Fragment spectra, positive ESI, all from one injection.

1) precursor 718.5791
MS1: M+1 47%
- 184.074 / 100 <C5H15NO4P+>
- 185.078 / 6
- 299.259 / 12 <C18H35O3+>
- 300.262 / 3
- 313.276 / 7 <C19H37O3+>
- 577.522 / 17 <C37H69O4+>
- 578.527 / 7
- 579.529 / 3
- 718.579 / 12 <C40H81NO7P+ precursor>
Assignment: ether phosphatidylcholine; PC O-32:1; C40H80NO7P; [M+H]+. Retention 10.9 min.

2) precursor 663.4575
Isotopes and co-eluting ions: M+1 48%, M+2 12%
- 115.088 / 9
- 177.056 / 19
- 265.253 / 7
- 280.266 / 7
- 282.282 / 13
- 300.294 / 14
- 313.276 / 8
- 365.318 / 9
- 379.333 / 16
- 397.346 / 6
- 439.204 / 16 <C26H32O4P+>
- 495.269 / 100 <C30H40O4P+>
- 496.275 / 35
- 523.482 / 15
- 551.330 / 83 <C34H48O4P+>
- 552.335 / 20
- 553.334 / 6
- 607.393 / 45 <C38H56O4P+>
- 608.394 / 15
- 646.626 / 14
- 648.633 / 11
- 663.462 / 11 <C42H64O4P+ precursor>
Assignment: Level 3: C42H63O4P | [M+H]+ | Tris(2,4-di-tert-butylphenyl)phosphate or isomer | CC(C)(C)c1ccc(OP(=O)(Oc2ccc(C(C)(C)C)cc2C(C)(C)C)Oc2ccc(C(C)(C)C)cc2C(C)(C)C)c(C(C)(C)C)c1. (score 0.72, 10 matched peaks). Retention 10.9 min.

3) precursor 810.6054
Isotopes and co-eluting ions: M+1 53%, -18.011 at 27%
- 184.074 / 100 <C5H15NO4P+>
- 185.077 / 6
- 264.269 / 5 <C18H34N+>
- 630.622 / 4
- 631.628 / 2
- 792.675 / 4
- 793.679 / 3
- 810.606 / 16 <C46H85NO8P+ precursor>
Assignment: PC 38:4, C46H84NO8P, [M+H]+; phosphatidylcholine by its class-specific fragments. Retention 10.9 min.

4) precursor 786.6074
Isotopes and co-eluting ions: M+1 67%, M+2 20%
- 184.074 / 100 <C5H15NO4P+>
- 185.077 / 8
- 610.582 / 9 <C38H76NO4+>
- 628.591 / 5 <C38H78NO5+>
- 786.606 / 28 <C44H85NO8P+ precursor>
Assignment: Lipid: PC 36:2 (C44H84NO8P, [M+H]+). Retention 10.9 min.

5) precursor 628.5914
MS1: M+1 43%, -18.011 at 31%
- 252.270 / 7 <C17H34N+>
- 264.270 / 35 <C18H34N+>
- 265.255 / 9 <C18H33O+>
- 265.273 / 9
- 282.281 / 51 <C18H36NO+>
- 283.284 / 12
- 292.300 / 3
- 300.292 / 16 <C18H38NO2+>
- 301.294 / 4
- 310.312 / 8 <C20H40NO+>
- 313.275 / 3
- 328.323 / 7 <C20H42NO2+>
- 329.327 / 3
- 574.560 / 5 <C38H72NO2+>
- 575.561 / 3
- 592.571 / 16 <C38H74NO3+>
- 593.574 / 8
- 610.581 / 100 <C38H76NO4+>
- 611.584 / 40
- 612.591 / 14
- 613.587 / 3
- 628.592 / 9 <C38H78NO5+ precursor>
Assignment: Ion formula C38H78NO5+; adduct and structure open. Estimated probability 1.00. Retention 10.9 min.

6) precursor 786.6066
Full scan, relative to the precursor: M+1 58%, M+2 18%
- 184.074 / 100 <C5H15NO4P+>
- 185.077 / 7
- 592.570 / 3
- 610.581 / 22 <C38H76NO4+>
- 628.592 / 13 <C38H78NO5+>
- 786.605 / 24 <C44H85NO8P+ precursor>
Assignment: Level 3: PC 36:2 | C44H84NO8P | [M+H]+. Retention 11.0 min.

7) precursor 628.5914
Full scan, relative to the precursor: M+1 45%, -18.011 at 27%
- 252.270 / 5 <C17H34N+>
- 264.270 / 31 <C18H34N+>
- 265.254 / 7 <C18H33O+>
- 265.273 / 6
- 266.259 / 2
- 282.281 / 54 <C18H36NO+>
- 283.284 / 12
- 292.301 / 4
- 300.292 / 17 <C18H38NO2+>
- 301.294 / 3
- 310.313 / 10 <C20H40NO+>
- 328.323 / 8 <C20H42NO2+>
- 370.332 / 3
- 574.559 / 4 <C38H72NO2+>
- 592.570 / 21 <C38H74NO3+>
- 593.572 / 11
- 594.578 / 2
- 610.580 / 100 <C38H76NO4+>
- 611.584 / 50
- 612.590 / 14
- 613.595 / 4
- 628.593 / 9 <C38H78NO5+ precursor>
Assignment: Ion formula C38H78NO5+; adduct and structure open. Estimated probability 1.00. Retention 11.0 min.

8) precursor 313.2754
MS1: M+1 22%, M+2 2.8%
- 71.086 / 35 <C5H11+>
- 79.054 / 41 <C6H7+>
- 81.070 / 66 <C6H9+>
- 83.084 / 15
- 85.101 / 36 <C6H13+>
- 89.059 / 15
- 91.053 / 23 <C7H7+>
- 93.070 / 28 <C7H9+>
- 95.086 / 100 <C7H11+>
- 96.086 / 14
- 103.076 / 13 <C5H11O2+>
- 105.069 / 15
- 109.102 / 79 <C8H13+>
- 111.118 / 15 <C8H15+>
- 123.120 / 15
- 201.186 / 13 <C12H25O2+>
- 213.046 / 36
- 258.252 / 23
- 271.053 / 46
- 296.331 / 19
- 299.046 / 13
- 313.276 / 37 <C19H37O3+ precursor>
Assignment: Ion formula C19H37O3+; adduct and structure open. Estimated probability 1.00. Retention 11.0 min.

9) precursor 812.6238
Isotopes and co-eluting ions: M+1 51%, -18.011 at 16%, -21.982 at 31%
- 184.074 / 65 <C5H15NO4P+>
- 185.077 / 4
- 264.272 / 2
- 793.677 / 2
- 812.627 / 100 <C46H87NO8P+ precursor>
Assignment: phosphatidylcholine; PC 38:3; C46H86NO8P; [M+H]+. Retention 11.0 min.

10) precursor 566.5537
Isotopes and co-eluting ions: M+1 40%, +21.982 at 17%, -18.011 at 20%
- 86.097 / 7 <C5H12N+>
- 109.102 / 5 <C8H13+>
- 126.055 / 6 <C6H8NO2+>
- 132.103 / 21 <C6H14NO2+>
- 138.055 / 18
- 186.078 / 10
- 204.088 / 19
- 264.269 / 14 <C18H34N+>
- 265.274 / 13
- 266.285 / 15 <C18H36N+>
- 282.280 / 6 <C18H36NO+>
- 282.319 / 6
- 284.296 / 27 <C18H38NO+>
- 285.297 / 8
- 293.305 / 8
- 530.532 / 7 <C36H68NO+>
- 548.544 / 100 <C36H70NO2+>
- 549.547 / 36
- 550.552 / 11
- 551.558 / 5
- 552.537 / 10 <C35H70NO3+>
- 566.547 / 16 <C36H72NO3+ precursor>
Assignment: Ion formula C36H72NO3+; adduct and structure open. Likely class: Sphingolipids. Estimated probability 1.00. Retention 11.0 min.

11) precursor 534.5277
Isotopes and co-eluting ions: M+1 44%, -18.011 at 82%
- 137.060 / 28 <C8H9O2+>
- 250.254 / 12 <C17H32N+>
- 251.255 / 3
- 252.270 / 11 <C17H34N+>
- 253.271 / 4
- 264.270 / 100 <C18H34N+>
- 265.273 / 21
- 266.280 / 5
- 270.283 / 6
- 278.286 / 26 <C19H36N+>
- 279.290 / 6
- 282.281 / 62 <C18H36NO+>
- 283.285 / 3
- 292.302 / 7 <C20H38N+>
- 296.297 / 5 <C19H38NO+>
- 300.291 / 11 <C18H38NO2+>
- 363.175 / 4
- 473.439 / 13
- 474.442 / 4
- 516.493 / 4
- 520.511 / 6 <C34H66NO2+>
- 534.527 / 9 <C35H68NO2+ precursor>
Assignment: [M+H-H2O]+ of Cer 18:1;O2/17:0, C35H69NO3 (rule-based lipid annotation). Retention 11.0 min.

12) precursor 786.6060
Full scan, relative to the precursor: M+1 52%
- 184.074 / 100 <C5H15NO4P+>
- 185.077 / 7
- 282.280 / 5 <C18H36NO+>
- 592.570 / 5 <C38H74NO3+>
- 610.581 / 40 <C38H76NO4+>
- 628.591 / 27 <C38H78NO5+>
- 786.606 / 20 <C44H85NO8P+ precursor>
Assignment: Lipid: PC 36:2 (C44H84NO8P, [M+H]+). Retention 11.0 min.

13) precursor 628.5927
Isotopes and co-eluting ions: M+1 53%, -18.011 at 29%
- 252.270 / 5 <C17H34N+>
- 264.270 / 25 <C18H34N+>
- 265.254 / 9 <C18H33O+>
- 265.271 / 5
- 282.281 / 54 <C18H36NO+>
- 283.285 / 12
- 292.302 / 5 <C20H38N+>
- 300.291 / 19 <C18H38NO2+>
- 301.295 / 5
- 310.312 / 10 <C20H40NO+>
- 311.316 / 2
- 328.323 / 9 <C20H42NO2+>
- 370.335 / 2
- 574.558 / 5 <C38H72NO2+>
- 592.571 / 23 <C38H74NO3+>
- 593.574 / 12
- 594.577 / 3
- 610.581 / 100 <C38H76NO4+>
- 611.584 / 45
- 612.589 / 12
- 613.595 / 2
- 628.592 / 7 <C38H78NO5+ precursor>
Assignment: Ion formula C38H78NO5+; adduct and structure open. Estimated probability 1.00. Retention 11.0 min.

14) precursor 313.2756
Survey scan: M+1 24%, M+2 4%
- 71.086 / 29 <C5H11+>
- 79.054 / 17 <C6H7+>
- 81.069 / 48 <C6H9+>
- 83.086 / 19 <C6H11+>
- 85.102 / 40 <C6H13+>
- 89.062 / 11
- 93.071 / 12 <C7H9+>
- 95.086 / 100 <C7H11+>
- 97.101 / 9 <C7H13+>
- 98.984 / 8
- 103.079 / 15
- 109.103 / 43 <C8H13+>
- 121.103 / 16
- 123.117 / 14 <C9H15+>
- 187.171 / 8 <C11H23O2+>
- 213.047 / 33
- 256.265 / 10
- 257.249 / 11 <C16H33O2+>
- 257.267 / 8
- 271.051 / 13
- 296.340 / 17
- 313.276 / 37 <C19H37O3+ precursor>
Assignment: Ion formula C19H37O3+; adduct and structure open. Estimated probability 1.00. Retention 11.0 min.

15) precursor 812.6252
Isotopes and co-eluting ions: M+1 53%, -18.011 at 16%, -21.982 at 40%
- 184.074 / 48 <C5H15NO4P+>
- 185.078 / 4
- 515.448 / 1
- 516.453 / 1
- 636.609 / 2 <C44H78NO+>
- 793.680 / 1
- 794.679 / 1
- 812.628 / 100 <C46H87NO8P+ precursor>
Assignment: Fragments are those of a phosphatidylcholine. Mass fits PC 38:3, C46H86NO8P, as [M+H]+. Retention 11.0 min.

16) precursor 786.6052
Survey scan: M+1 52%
- 184.074 / 100 <C5H15NO4P+>
- 185.077 / 6
- 264.271 / 2
- 282.280 / 8 <C18H36NO+>
- 328.324 / 2
- 574.561 / 3
- 592.569 / 9 <C38H74NO3+>
- 610.581 / 78 <C38H76NO4+>
- 628.591 / 51 <C38H78NO5+>
- 786.606 / 22 <C44H85NO8P+ precursor>
Assignment: phosphatidylcholine; PC 36:2; C44H84NO8P; [M+H]+. Sum composition; the individual chains are not resolved. Retention 11.0 min.

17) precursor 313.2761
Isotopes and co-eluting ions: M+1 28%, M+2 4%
- 71.086 / 36 <C5H11+>
- 79.054 / 20 <C6H7+>
- 81.070 / 58 <C6H9+>
- 83.085 / 55
- 85.101 / 29 <C6H13+>
- 87.049 / 11
- 89.059 / 27
- 91.054 / 18 <C7H7+>
- 93.070 / 18 <C7H9+>
- 95.086 / 100 <C7H11+>
- 97.102 / 40 <C7H13+>
- 98.985 / 29
- 107.087 / 19
- 109.102 / 85 <C8H13+>
- 121.100 / 15
- 123.118 / 46 <C9H15+>
- 137.132 / 11
- 173.154 / 9 <C10H21O2+>
- 213.045 / 13
- 256.264 / 22
- 258.248 / 8
- 313.277 / 63 <C19H37O3+ precursor>
Assignment: Ion formula C19H37O3+; adduct and structure open. Estimated probability 1.00. Retention 11.0 min.

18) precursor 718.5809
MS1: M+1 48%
- 184.074 / 100 <C5H15NO4P+>
- 185.077 / 5
- 299.260 / 32 <C18H35O3+>
- 300.263 / 6
- 313.275 / 27 <C19H37O3+>
- 314.279 / 6
- 718.580 / 7 <C40H81NO7P+ precursor>
Assignment: [M+H]+ of PC O-32:1, C40H80NO7P (rule-based lipid annotation). Retention 11.0 min.

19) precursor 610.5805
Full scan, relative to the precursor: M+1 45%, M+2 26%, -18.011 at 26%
- 135.116 / 4 <C10H15+>
- 218.119 / 9
- 264.270 / 23 <C18H34N+>
- 265.252 / 8 <C18H33O+>
- 282.280 / 55 <C18H36NO+>
- 283.283 / 7
- 292.302 / 6 <C20H38N+>
- 296.299 / 4
- 300.291 / 21 <C18H38NO2+>
- 310.312 / 9 <C20H40NO+>
- 313.275 / 6 <C19H37O3+>
- 314.306 / 4 <C19H40NO2+>
- 328.322 / 8 <C20H42NO2+>
- 416.391 / 4
- 577.520 / 4
- 578.554 / 11 <C37H72NO3+>
- 592.507 / 4
- 592.571 / 28 <C38H74NO3+>
- 593.572 / 10
- 594.574 / 20
- 596.565 / 47 <C37H74NO4+>
- 610.580 / 100 <C38H76NO4+ precursor>
Assignment: Ion formula C38H76NO4+; adduct and structure open. Estimated probability 0.99. Possibly an in-source product of scan 13. Retention 11.0 min.

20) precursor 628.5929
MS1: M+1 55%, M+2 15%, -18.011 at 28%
- 252.270 / 4 <C17H34N+>
- 264.270 / 23 <C18H34N+>
- 265.254 / 8 <C18H33O+>
- 265.272 / 5
- 282.281 / 50 <C18H36NO+>
- 283.284 / 11
- 292.302 / 6 <C20H38N+>
- 293.292 / 3
- 300.291 / 21 <C18H38NO2+>
- 301.296 / 4
- 310.312 / 14 <C20H40NO+>
- 311.316 / 2
- 318.303 / 3
- 328.323 / 8 <C20H42NO2+>
- 574.558 / 5 <C38H72NO2+>
- 575.562 / 3
- 592.569 / 22 <C38H74NO3+>
- 593.573 / 10
- 610.580 / 100 <C38H76NO4+>
- 611.584 / 46
- 612.588 / 13
- 628.591 / 9 <C38H78NO5+ precursor>
Assignment: Ion formula C38H78NO5+; adduct and structure open. Estimated probability 1.00. Retention 11.0 min.

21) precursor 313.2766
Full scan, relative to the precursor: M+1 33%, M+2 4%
- 71.085 / 34
- 77.038 / 10 <C6H5+>
- 79.053 / 11
- 81.069 / 38 <C6H9+>
- 83.049 / 9 <C5H7O+>
- 83.086 / 19 <C6H11+>
- 85.101 / 18 <C6H13+>
- 86.104 / 10
- 89.060 / 22
- 91.053 / 10
- 93.070 / 9 <C7H9+>
- 95.086 / 100 <C7H11+>
- 97.102 / 20 <C7H13+>
- 103.077 / 18
- 107.085 / 10 <C8H11+>
- 109.102 / 37 <C8H13+>
- 110.105 / 11
- 123.117 / 14 <C9H15+>
- 213.046 / 16
- 257.252 / 19
- 271.051 / 13
- 313.279 / 29
Assignment: Ion formula C19H37O3+; adduct and structure open. Estimated probability 1.00. Retention 11.0 min.

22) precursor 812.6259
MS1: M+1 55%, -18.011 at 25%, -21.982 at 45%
- 184.075 / 32 <C5H15NO4P+>
- 185.077 / 4
- 282.279 / 1
- 515.447 / 2 <C34H59O3+>
- 516.453 / 1 <C30H63NO3P+>
- 548.543 / 1
- 636.594 / 4 <C40H78NO4+>
- 654.606 / 3 <C40H80NO5+>
- 775.668 / 1
- 794.679 / 2
- 795.699 / 1
- 812.627 / 100 <C46H87NO8P+ precursor>
Assignment: Fragments are those of a phosphatidylcholine. Mass fits PC 38:3, C46H86NO8P, as [M+H]+. Retention 11.0 min.

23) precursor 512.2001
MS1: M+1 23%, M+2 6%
- 96.045 / 5
- 97.027 / 5
- 98.063 / 2
- 126.055 / 28 <C6H8NO2+>
- 127.038 / 3
- 129.055 / 2
- 138.055 / 100 <C7H8NO2+>
- 139.059 / 6
- 144.066 / 65 <C6H10NO3+>
- 145.050 / 5 <C6H9O4+>
- 145.068 / 3
- 151.076 / 4
- 168.066 / 21 <C8H10NO3+>
- 169.074 / 3
- 186.077 / 100 <C8H12NO4+>
- 187.080 / 9
- 204.088 / 56 <C8H14NO5+>
- 205.092 / 7
- 366.139 / 12 <C14H24NO10+>
- 367.146 / 5
- 512.204 / 7 <C20H34NO14+ precursor>
Assignment: C20H35NO15, seen as [M+H-H2O]+. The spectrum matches Glycan Le-A Trisaccharide, CC(=O)NC1C(O)OC(CO)C(OC2OC(C)C(O)C(O)C2O)C1OC1OC(CO)C(O)C(O)C1O (MSI level 2). Alternative with the same formula: Glycan Le-X Trisaccharide (CC(=O)NC1C(O)OC(CO)C(OC2OC(CO)C(O)C(O)C2O)C1OC1OC(C)C(O)C(O)C1O). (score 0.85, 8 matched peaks). Retention 11.1 min.

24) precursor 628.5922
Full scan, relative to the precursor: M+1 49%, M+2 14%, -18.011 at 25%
- 252.269 / 3
- 264.270 / 20 <C18H34N+>
- 265.255 / 8 <C18H33O+>
- 265.272 / 4
- 282.281 / 52 <C18H36NO+>
- 283.284 / 10
- 292.302 / 5 <C20H38N+>
- 300.291 / 16 <C18H38NO2+>
- 301.297 / 3
- 310.312 / 12 <C20H40NO+>
- 311.319 / 3
- 328.322 / 9 <C20H42NO2+>
- 370.335 / 3
- 574.561 / 6 <C38H72NO2+>
- 592.569 / 21 <C38H74NO3+>
- 593.571 / 9
- 594.578 / 3
- 610.581 / 100 <C38H76NO4+>
- 611.586 / 46
- 612.587 / 10
- 613.592 / 3
- 628.590 / 9 <C38H78NO5+ precursor>
Assignment: Ion formula C38H78NO5+; adduct and structure open. Estimated probability 1.00. Retention 11.1 min.

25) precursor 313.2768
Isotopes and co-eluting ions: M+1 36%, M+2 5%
- 71.085 / 19 <C5H11+>
- 79.055 / 30 <C6H7+>
- 81.070 / 51 <C6H9+>
- 83.085 / 14
- 85.101 / 36 <C6H13+>
- 89.059 / 17
- 91.055 / 10 <C7H7+>
- 93.070 / 19 <C7H9+>
- 95.085 / 100 <C7H11+>
- 97.102 / 19 <C7H13+>
- 98.983 / 6
- 103.077 / 16 <C5H11O2+>
- 105.070 / 8 <C8H9+>
- 107.086 / 14 <C8H11+>
- 109.101 / 74 <C8H13+>
- 110.104 / 10
- 121.103 / 9
- 123.117 / 17 <C9H15+>
- 135.117 / 7 <C10H15+>
- 149.132 / 8 <C11H17+>
- 271.054 / 18
- 313.274 / 52 <C19H37O3+ precursor>
Assignment: Ion formula C19H37O3+; adduct and structure open. Estimated probability 1.00. Retention 11.1 min.
